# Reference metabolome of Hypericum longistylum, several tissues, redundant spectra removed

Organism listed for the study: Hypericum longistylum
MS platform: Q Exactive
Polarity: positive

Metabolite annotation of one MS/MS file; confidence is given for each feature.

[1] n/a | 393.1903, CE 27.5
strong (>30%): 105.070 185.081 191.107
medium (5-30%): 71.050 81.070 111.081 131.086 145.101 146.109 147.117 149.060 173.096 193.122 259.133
Likely formula C21H28O7 ([M+H]+, ion C21H29O7+).
Annotated peaks: 259.133 C16H19O3+ (C5H10O4 lost) | 193.122 C12H17O2+ | 191.107 C12H15O2+ | 185.081 C9H13O4+ | 173.096 C12H13O+ | 149.060 C9H9O2+ | 147.117 C11H15+ | 146.109 C11H14+• | 145.101 C11H13+ | 131.086 C10H11+ | 111.081 C7H11O+ | 105.070 C8H9+ | 81.070 C6H9+ | 71.050 C4H7O+

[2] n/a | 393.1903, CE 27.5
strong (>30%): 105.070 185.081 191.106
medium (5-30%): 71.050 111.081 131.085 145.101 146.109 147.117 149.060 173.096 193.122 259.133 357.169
Likely formula C21H28O7 ([M+H]+, ion C21H29O7+).
Annotated peaks: 357.169 C21H25O5+ (2 H2O lost) | 259.133 C16H19O3+ (C5H10O4 lost) | 193.122 C12H17O2+ | 191.106 C12H15O2+ | 185.081 C9H13O4+ | 173.096 C12H13O+ | 149.060 C9H9O2+ | 147.117 C11H15+ | 146.109 C11H14+• | 145.101 C11H13+ | 131.085 C10H11+ | 111.081 C7H11O+ | 105.070 C8H9+ | 71.050 C4H7O+

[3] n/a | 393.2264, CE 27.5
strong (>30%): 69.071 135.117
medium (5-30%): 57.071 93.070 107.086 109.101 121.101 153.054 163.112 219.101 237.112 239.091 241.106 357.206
Composition C22H33O6+; not identified further.
Annotated peaks: 357.206 C22H29O4+ (2 H2O lost) | 239.091 C12H15O5+ (C10H18O lost) | 237.112 C13H17O4+ (C9H16O2 lost) | 219.101 C13H15O3+ (C9H18O3 lost) | 163.112 C11H15O+ | 153.054 C8H9O3+ | 135.117 C10H15+ | 121.101 C9H13+ | 109.101 C8H13+ | 107.086 C8H11+ | 93.070 C7H9+ | 69.071 C5H9+ | 57.071 C4H9+

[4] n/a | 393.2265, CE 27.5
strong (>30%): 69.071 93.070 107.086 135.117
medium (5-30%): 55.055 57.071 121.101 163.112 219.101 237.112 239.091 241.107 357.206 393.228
Composition C22H33O6+; not identified further.
Annotated peaks: 393.228 precursor | 357.206 C22H29O4+ (2 H2O lost) | 241.107 C12H17O5+ (C10H16O lost) | 237.112 C13H17O4+ (C9H16O2 lost) | 219.101 C13H15O3+ (C9H18O3 lost) | 163.112 C11H15O+ | 135.117 C10H15+ | 121.101 C9H13+ | 107.086 C8H11+ | 93.070 C7H9+ | 69.071 C5H9+ | 57.071 C4H9+ | 55.055 C4H7+

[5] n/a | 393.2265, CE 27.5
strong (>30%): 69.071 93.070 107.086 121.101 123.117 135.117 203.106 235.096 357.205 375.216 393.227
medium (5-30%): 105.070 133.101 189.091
Composition C22H33O6+; not identified further.
Annotated peaks: 393.227 precursor | 375.216 C22H31O5+ (H2O lost) | 357.205 C22H29O4+ (2 H2O lost) | 235.096 C13H15O4+ (C9H18O2 lost) | 203.106 C13H15O2+ (C9H18O4 lost) | 189.091 C12H13O2+ | 135.117 C10H15+ | 133.101 C10H13+ | 123.117 C9H15+ | 121.101 C9H13+ | 107.086 C8H11+ | 105.070 C8H9+ | 93.070 C7H9+ | 69.071 C5H9+

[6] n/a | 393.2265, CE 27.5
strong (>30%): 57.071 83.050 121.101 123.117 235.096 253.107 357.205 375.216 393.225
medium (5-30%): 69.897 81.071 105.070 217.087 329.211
Composition C22H33O6+; not identified further.
Annotated peaks: 393.225 precursor | 375.216 C22H31O5+ (H2O lost) | 357.205 C22H29O4+ (2 H2O lost) | 329.211 C21H29O3+ (CH2O2 + H2O lost) | 253.107 C13H17O5+ (C9H16O lost) | 235.096 C13H15O4+ (C9H18O2 lost) | 217.087 C13H13O3+ (C9H20O3 lost) | 123.117 C9H15+ | 121.101 C9H13+ | 105.070 C8H9+ | 83.050 C5H7O+ | 81.071 C6H9+ | 57.071 C4H9+

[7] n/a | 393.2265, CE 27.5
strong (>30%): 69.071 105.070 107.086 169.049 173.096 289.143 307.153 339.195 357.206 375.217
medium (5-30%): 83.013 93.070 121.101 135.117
Composition C22H33O6+; not identified further.
Annotated peaks: 375.217 C22H31O5+ (H2O lost) | 357.206 C22H29O4+ (2 H2O lost) | 339.195 C22H27O3+ (3 H2O lost) | 307.153 C17H23O5+ (C5H10O lost) | 289.143 C17H21O4+ (C5H12O2 lost) | 173.096 C12H13O+ | 169.049 C8H9O4+ | 135.117 C10H15+ | 121.101 C9H13+ | 107.086 C8H11+ | 105.070 C8H9+ | 93.070 C7H9+ | 83.013 C4H3O2+ | 69.071 C5H9+

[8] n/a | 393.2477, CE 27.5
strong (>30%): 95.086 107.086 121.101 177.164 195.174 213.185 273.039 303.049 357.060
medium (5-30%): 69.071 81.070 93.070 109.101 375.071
Likely formula C19H36O8 ([M+H]+, ion C19H37O8+). Class: Prenol lipids.
Annotated peaks: 213.185 C13H25O2+ (C6H12O6 lost) | 195.174 C13H23O+ (C6H14O7 lost) | 177.164 C13H21+ | 121.101 C9H13+ | 109.101 C8H13+ | 107.086 C8H11+ | 95.086 C7H11+ | 93.070 C7H9+ | 81.070 C6H9+ | 69.071 C5H9+

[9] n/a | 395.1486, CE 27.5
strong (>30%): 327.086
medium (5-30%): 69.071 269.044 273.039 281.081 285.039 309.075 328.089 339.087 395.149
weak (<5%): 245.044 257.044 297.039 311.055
Composition C23H23O6+; not identified further.
Annotated peaks: 395.149 precursor | 339.087 C19H15O6+ (C4H8 lost) | 327.086 C18H15O6+ (C5H8 lost) | 309.075 C18H13O5+ (C5H10O lost) | 285.039 C15H9O6+ (C8H14 lost) | 281.081 C17H13O4+ (C6H10O2 lost) | 273.039 C14H9O6+ (C9H14 lost) | 269.044 C15H9O5+ (C8H14O lost) | 69.071 C5H9+

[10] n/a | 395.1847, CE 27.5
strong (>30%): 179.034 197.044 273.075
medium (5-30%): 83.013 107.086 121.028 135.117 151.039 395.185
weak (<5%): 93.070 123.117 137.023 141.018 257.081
Composition C24H27O5+; not identified further.
Annotated peaks: 395.185 precursor | 273.075 C15H13O5+ (C9H14 lost) | 257.081 C15H13O4+ (C9H14O lost) | 197.044 C9H9O5+ (C15H18 lost) | 179.034 C9H7O4+ | 151.039 C8H7O3+ | 141.018 C6H5O4+ | 137.023 C7H5O3+ | 135.117 C10H15+ | 123.117 C9H15+ | 121.028 C7H5O2+ | 107.086 C8H11+ | 93.070 C7H9+ | 83.013 C4H3O2+

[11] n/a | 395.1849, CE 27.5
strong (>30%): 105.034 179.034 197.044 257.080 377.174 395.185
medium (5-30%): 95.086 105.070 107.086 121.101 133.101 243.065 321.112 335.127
Composition C24H27O5+; not identified further. Class: Benzene and substituted derivatives.
Annotated peaks: 395.185 precursor | 377.174 C24H25O4+ (H2O lost) | 335.127 C21H19O4+ (C3H8O lost) | 321.112 C20H17O4+ (C4H10O lost) | 257.080 C15H13O4+ (C9H14O lost) | 243.065 C14H11O4+ (C10H16O lost) | 197.044 C9H9O5+ (C15H18 lost) | 179.034 C9H7O4+ | 133.101 C10H13+ | 121.101 C9H13+ | 107.086 C8H11+ | 105.070 C8H9+ | 105.034 C7H5O+ | 95.086 C7H11+

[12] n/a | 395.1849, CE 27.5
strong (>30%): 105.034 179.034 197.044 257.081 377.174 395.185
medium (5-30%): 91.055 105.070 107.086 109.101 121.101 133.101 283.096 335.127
Composition C24H27O5+; not identified further. Class: Benzene and substituted derivatives.
Annotated peaks: 395.185 precursor | 377.174 C24H25O4+ (H2O lost) | 335.127 C21H19O4+ (C3H8O lost) | 283.096 C17H15O4+ (C7H12O lost) | 257.081 C15H13O4+ (C9H14O lost) | 197.044 C9H9O5+ (C15H18 lost) | 179.034 C9H7O4+ | 133.101 C10H13+ | 121.101 C9H13+ | 109.101 C8H13+ | 107.086 C8H11+ | 105.070 C8H9+ | 105.034 C7H5O+ | 91.055 C7H7+

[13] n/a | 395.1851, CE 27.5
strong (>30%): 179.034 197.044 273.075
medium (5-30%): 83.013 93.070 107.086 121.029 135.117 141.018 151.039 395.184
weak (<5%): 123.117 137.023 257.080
Composition C24H27O5+; not identified further.
Annotated peaks: 395.184 precursor | 273.075 C15H13O5+ (C9H14 lost) | 257.080 C15H13O4+ (C9H14O lost) | 197.044 C9H9O5+ (C15H18 lost) | 179.034 C9H7O4+ | 151.039 C8H7O3+ | 141.018 C6H5O4+ | 137.023 C7H5O3+ | 135.117 C10H15+ | 123.117 C9H15+ | 121.029 C7H5O2+ | 107.086 C8H11+ | 93.070 C7H9+ | 83.013 C4H3O2+

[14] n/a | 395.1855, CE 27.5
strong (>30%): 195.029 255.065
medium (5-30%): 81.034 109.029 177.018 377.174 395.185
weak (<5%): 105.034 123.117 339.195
Composition C24H27O5+; not identified further.
Annotated peaks: 395.185 precursor | 377.174 C24H25O4+ (H2O lost) | 339.195 C22H27O3+ (C2O2 lost) | 255.065 C15H11O4+ (C9H16O lost) | 195.029 C9H7O5+ | 177.018 C9H5O4+ | 123.117 C9H15+ | 109.029 C6H5O2+ | 105.034 C7H5O+ | 81.034 C5H5O+

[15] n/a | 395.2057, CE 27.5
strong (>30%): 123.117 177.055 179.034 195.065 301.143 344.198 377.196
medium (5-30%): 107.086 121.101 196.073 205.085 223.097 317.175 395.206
Likely formula C21H30O7 ([M+H]+, ion C21H31O7+).
Annotated peaks: 395.206 precursor | 377.196 C21H29O6+ (H2O lost) | 317.175 C19H25O4+ (C2H6O3 lost) | 301.143 C18H21O4+ (C3H10O3 lost) | 223.097 C12H15O4+ (C9H16O3 lost) | 196.073 C10H12O4+• | 195.065 C10H11O4+ | 179.034 C9H7O4+ | 177.055 C10H9O3+ | 123.117 C9H15+ | 121.101 C9H13+ | 107.086 C8H11+

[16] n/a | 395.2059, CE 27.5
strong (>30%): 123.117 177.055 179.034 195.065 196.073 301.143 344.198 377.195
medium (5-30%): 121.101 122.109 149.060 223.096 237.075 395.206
Likely formula C21H30O7 ([M+H]+, ion C21H31O7+).
Annotated peaks: 395.206 precursor | 377.195 C21H29O6+ (H2O lost) | 301.143 C18H21O4+ (C3H10O3 lost) | 237.075 C12H13O5+ (C9H18O2 lost) | 223.096 C12H15O4+ (C9H16O3 lost) | 196.073 C10H12O4+• | 195.065 C10H11O4+ | 179.034 C9H7O4+ | 177.055 C10H9O3+ | 149.060 C9H9O2+ | 123.117 C9H15+ | 121.101 C9H13+

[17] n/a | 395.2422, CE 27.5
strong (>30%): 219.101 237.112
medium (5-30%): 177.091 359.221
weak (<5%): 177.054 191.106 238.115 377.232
Composition C22H35O6+; not identified further.
Annotated peaks: 377.232 C22H33O5+ (H2O lost) | 359.221 C22H31O4+ (2 H2O lost) | 237.112 C13H17O4+ (C9H18O2 lost) | 219.101 C13H15O3+ (C9H20O3 lost) | 177.091 C11H13O2+

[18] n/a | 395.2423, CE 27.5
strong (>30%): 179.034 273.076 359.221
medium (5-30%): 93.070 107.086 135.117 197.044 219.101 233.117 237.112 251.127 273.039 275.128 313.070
Likely formula C22H34O6 ([M+H]+, ion C22H35O6+).
Annotated peaks: 359.221 C22H31O4+ (2 H2O lost) | 251.127 C14H19O4+ (C8H16O2 lost) | 237.112 C13H17O4+ (C9H18O2 lost) | 233.117 C14H17O3+ (C8H18O3 lost) | 219.101 C13H15O3+ (C9H20O3 lost) | 197.044 C9H9O5+ (C13H26O lost) | 179.034 C9H7O4+ | 135.117 C10H15+ | 107.086 C8H11+ | 93.070 C7H9+

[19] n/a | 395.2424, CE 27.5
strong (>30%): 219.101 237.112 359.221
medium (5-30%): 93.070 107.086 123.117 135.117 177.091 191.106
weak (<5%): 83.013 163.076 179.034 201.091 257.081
Composition C22H35O6+; not identified further.
Annotated peaks: 359.221 C22H31O4+ (2 H2O lost) | 237.112 C13H17O4+ (C9H18O2 lost) | 219.101 C13H15O3+ (C9H20O3 lost) | 201.091 C13H13O2+ (C9H22O4 lost) | 191.106 C12H15O2+ | 177.091 C11H13O2+ | 135.117 C10H15+ | 123.117 C9H15+ | 107.086 C8H11+ | 93.070 C7H9+

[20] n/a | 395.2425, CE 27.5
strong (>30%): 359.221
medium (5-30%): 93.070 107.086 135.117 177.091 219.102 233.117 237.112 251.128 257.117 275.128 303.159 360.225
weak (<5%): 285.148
Likely formula C22H34O6 ([M+H]+, ion C22H35O6+).
Annotated peaks: 359.221 C22H31O4+ (2 H2O lost) | 251.128 C14H19O4+ (C8H16O2 lost) | 237.112 C13H17O4+ (C9H18O2 lost) | 233.117 C14H17O3+ (C8H18O3 lost) | 219.102 C13H15O3+ (C9H20O3 lost) | 177.091 C11H13O2+ | 135.117 C10H15+ | 107.086 C8H11+ | 93.070 C7H9+

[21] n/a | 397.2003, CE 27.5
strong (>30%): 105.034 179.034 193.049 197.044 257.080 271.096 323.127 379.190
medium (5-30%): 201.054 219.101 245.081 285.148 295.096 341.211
Composition C24H29O5+; not identified further. Class: Benzene and substituted derivatives.
Annotated peaks: 379.190 C24H27O4+ (H2O lost) | 341.211 C22H29O3+ (C2O2 lost) | 323.127 C20H19O4+ (C4H10O lost) | 295.096 C18H15O4+ (C6H14O lost) | 285.148 C18H21O3+ (C6H8O2 lost) | 271.096 C16H15O4+ (C8H14O lost) | 257.080 C15H13O4+ (C9H16O lost) | 245.081 C14H13O4+ (C10H16O lost) | 219.101 C13H15O3+ (C11H14O2 lost) | 201.054 C12H9O3+ (C12H20O2 lost) | 197.044 C9H9O5+ | 193.049 C10H9O4+ | 179.034 C9H7O4+ | 105.034 C7H5O+

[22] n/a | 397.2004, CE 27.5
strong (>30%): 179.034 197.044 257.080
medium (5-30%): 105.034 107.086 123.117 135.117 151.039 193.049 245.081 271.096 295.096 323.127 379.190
Composition C24H29O5+; not identified further. Class: Benzene and substituted derivatives.
Annotated peaks: 379.190 C24H27O4+ (H2O lost) | 323.127 C20H19O4+ (C4H10O lost) | 295.096 C18H15O4+ (C6H14O lost) | 271.096 C16H15O4+ (C8H14O lost) | 257.080 C15H13O4+ (C9H16O lost) | 245.081 C14H13O4+ (C10H16O lost) | 197.044 C9H9O5+ | 193.049 C10H9O4+ | 179.034 C9H7O4+ | 151.039 C8H7O3+ | 135.117 C10H15+ | 123.117 C9H15+ | 107.086 C8H11+ | 105.034 C7H5O+

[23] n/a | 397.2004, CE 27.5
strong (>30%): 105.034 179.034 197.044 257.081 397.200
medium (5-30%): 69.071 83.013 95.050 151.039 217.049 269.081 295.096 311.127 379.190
Composition C24H29O5+; not identified further. Class: Benzene and substituted derivatives.
Annotated peaks: 397.200 precursor | 379.190 C24H27O4+ (H2O lost) | 311.127 C19H19O4+ (C5H10O lost) | 295.096 C18H15O4+ (C6H14O lost) | 269.081 C16H13O4+ (C8H16O lost) | 257.081 C15H13O4+ (C9H16O lost) | 217.049 C12H9O4+ (C12H20O lost) | 197.044 C9H9O5+ | 179.034 C9H7O4+ | 151.039 C8H7O3+ | 105.034 C7H5O+ | 95.050 C6H7O+ | 83.013 C4H3O2+ | 69.071 C5H9+

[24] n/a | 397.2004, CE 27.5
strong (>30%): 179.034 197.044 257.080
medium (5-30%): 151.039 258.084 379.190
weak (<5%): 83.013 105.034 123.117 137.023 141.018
Composition C24H29O5+; not identified further. Class: Benzene and substituted derivatives.
Annotated peaks: 379.190 C24H27O4+ (H2O lost) | 257.080 C15H13O4+ (C9H16O lost) | 197.044 C9H9O5+ | 179.034 C9H7O4+ | 151.039 C8H7O3+ | 141.018 C6H5O4+ | 123.117 C9H15+ | 105.034 C7H5O+ | 83.013 C4H3O2+

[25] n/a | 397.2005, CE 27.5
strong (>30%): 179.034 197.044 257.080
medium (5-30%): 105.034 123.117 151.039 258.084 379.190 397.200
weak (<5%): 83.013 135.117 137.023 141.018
Composition C24H29O5+; not identified further. Class: Benzene and substituted derivatives.
Annotated peaks: 397.200 precursor | 379.190 C24H27O4+ (H2O lost) | 257.080 C15H13O4+ (C9H16O lost) | 197.044 C9H9O5+ | 179.034 C9H7O4+ | 151.039 C8H7O3+ | 141.018 C6H5O4+ | 137.023 C7H5O3+ | 135.117 C10H15+ | 123.117 C9H15+ | 105.034 C7H5O+ | 83.013 C4H3O2+

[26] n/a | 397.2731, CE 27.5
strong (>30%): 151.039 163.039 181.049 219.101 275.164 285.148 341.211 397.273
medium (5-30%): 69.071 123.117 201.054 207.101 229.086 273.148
Best ion formula, uncertain: C26H37O3+.
Annotated peaks: 397.273 precursor | 341.211 C22H29O3+ (C4H8 lost) | 285.148 C18H21O3+ (C8H16 lost) | 275.164 C17H23O3+ (C9H14 lost) | 273.148 C17H21O3+ (C9H16 lost) | 229.086 C14H13O3+ (C12H24 lost) | 219.101 C13H15O3+ (C13H22 lost) | 207.101 C12H15O3+ (C14H22 lost) | 201.054 C12H9O3+ (C14H28 lost) | 163.039 C9H7O3+ | 151.039 C8H7O3+ | 123.117 C9H15+ | 69.071 C5H9+

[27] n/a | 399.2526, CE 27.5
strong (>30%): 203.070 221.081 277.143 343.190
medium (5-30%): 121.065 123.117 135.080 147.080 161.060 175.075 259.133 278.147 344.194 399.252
Best ion formula, uncertain: C25H35O4+.
Annotated peaks: 399.252 precursor | 343.190 C21H27O4+ (C4H8 lost) | 277.143 C16H21O4+ (C9H14 lost) | 259.133 C16H19O3+ (C9H16O lost) | 221.081 C12H13O4+ (C13H22 lost) | 203.070 C12H11O3+ (C13H24O lost) | 175.075 C11H11O2+ | 161.060 C10H9O2+ | 147.080 C10H11O+ | 135.080 C9H11O+ | 123.117 C9H15+ | 121.065 C8H9O+

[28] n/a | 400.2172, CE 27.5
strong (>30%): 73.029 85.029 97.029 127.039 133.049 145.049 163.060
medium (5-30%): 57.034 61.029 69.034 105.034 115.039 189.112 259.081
Likely formula C16H30O10 ([M+NH4]+, ion C16H34NO10+). Class: Fatty Acyls.
Annotated peaks: 189.112 C9H17O4+ | 163.060 C6H11O5+ | 145.049 C6H9O4+ | 133.049 C5H9O4+ | 127.039 C6H7O3+ | 115.039 C5H7O3+ | 105.034 C7H5O+ | 97.029 C5H5O2+ | 85.029 C4H5O2+ | 73.029 C3H5O2+ | 69.034 C4H5O+ | 61.029 C2H5O2+ | 57.034 C3H5O+
Possible structures for C16H30O10 [M+NH4]+ (probability): CC(C)CCOC1OC(COC2OCC(O)C(O)C2O)C(O)C(O)C1O (10%) | CCCCCOC1OC(COC2OCC(O)C(O)C2O)C(O)C(O)C1O (in silico) (8%) | something else (82%)

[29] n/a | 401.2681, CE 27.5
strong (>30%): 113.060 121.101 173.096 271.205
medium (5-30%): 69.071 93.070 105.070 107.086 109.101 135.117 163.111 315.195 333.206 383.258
Composition C25H37O4+; not identified further.
Annotated peaks: 383.258 C25H35O3+ (H2O lost) | 333.206 C20H29O4+ (C5H8 lost) | 315.195 C20H27O3+ (C5H10O lost) | 271.205 C19H27O+ (C6H10O3 lost) | 173.096 C12H13O+ | 163.111 C11H15O+ | 135.117 C10H15+ | 121.101 C9H13+ | 113.060 C6H9O2+ | 109.101 C8H13+ | 107.086 C8H11+ | 105.070 C8H9+ | 93.070 C7H9+ | 69.071 C5H9+

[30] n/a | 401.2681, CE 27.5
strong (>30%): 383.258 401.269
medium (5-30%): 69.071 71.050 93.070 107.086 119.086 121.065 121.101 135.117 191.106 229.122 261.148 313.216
Composition C25H37O4+; not identified further.
Annotated peaks: 401.269 precursor | 383.258 C25H35O3+ (H2O lost) | 313.216 C21H29O2+ (C4H8O2 lost) | 261.148 C16H21O3+ (C9H16O lost) | 229.122 C15H17O2+ (C10H20O2 lost) | 191.106 C12H15O2+ | 135.117 C10H15+ | 121.101 C9H13+ | 121.065 C8H9O+ | 119.086 C9H11+ | 107.086 C8H11+ | 93.070 C7H9+ | 71.050 C4H7O+ | 69.071 C5H9+

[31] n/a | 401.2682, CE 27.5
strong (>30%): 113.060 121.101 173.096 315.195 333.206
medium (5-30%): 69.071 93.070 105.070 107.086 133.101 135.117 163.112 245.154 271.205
Composition C25H37O4+; not identified further.
Annotated peaks: 333.206 C20H29O4+ (C5H8 lost) | 315.195 C20H27O3+ (C5H10O lost) | 271.205 C19H27O+ (C6H10O3 lost) | 245.154 C16H21O2+ (C9H16O2 lost) | 173.096 C12H13O+ | 163.112 C11H15O+ | 135.117 C10H15+ | 133.101 C10H13+ | 121.101 C9H13+ | 113.060 C6H9O2+ | 107.086 C8H11+ | 105.070 C8H9+ | 93.070 C7H9+ | 69.071 C5H9+

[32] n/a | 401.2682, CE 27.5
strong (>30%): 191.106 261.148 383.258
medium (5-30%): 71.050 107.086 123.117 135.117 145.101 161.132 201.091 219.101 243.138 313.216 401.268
Composition C25H37O4+; not identified further.
Annotated peaks: 401.268 precursor | 383.258 C25H35O3+ (H2O lost) | 313.216 C21H29O2+ (C4H8O2 lost) | 261.148 C16H21O3+ (C9H16O lost) | 243.138 C16H19O2+ (C9H18O2 lost) | 219.101 C13H15O3+ (C12H22O lost) | 201.091 C13H13O2+ | 191.106 C12H15O2+ | 161.132 C12H17+ | 145.101 C11H13+ | 135.117 C10H15+ | 123.117 C9H15+ | 107.086 C8H11+ | 71.050 C4H7O+

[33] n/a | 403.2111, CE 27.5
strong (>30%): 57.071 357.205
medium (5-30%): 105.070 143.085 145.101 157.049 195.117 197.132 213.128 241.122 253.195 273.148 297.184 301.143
Composition C23H31O6+; not identified further.
Annotated peaks: 357.205 C22H29O4+ (CH2O2 lost) | 301.143 C18H21O4+ (C5H10O2 lost) | 297.184 C20H25O2+ (C3H6O4 lost) | 273.148 C17H21O3+ (C6H10O3 lost) | 253.195 C19H25+ (C4H6O6 lost) | 241.122 C16H17O2+ (C7H14O4 lost) | 213.128 C15H17O+ (C8H14O5 lost) | 197.132 C15H17+ | 195.117 C15H15+ | 157.049 C7H9O4+ | 145.101 C11H13+ | 143.085 C11H11+ | 105.070 C8H9+ | 57.071 C4H9+
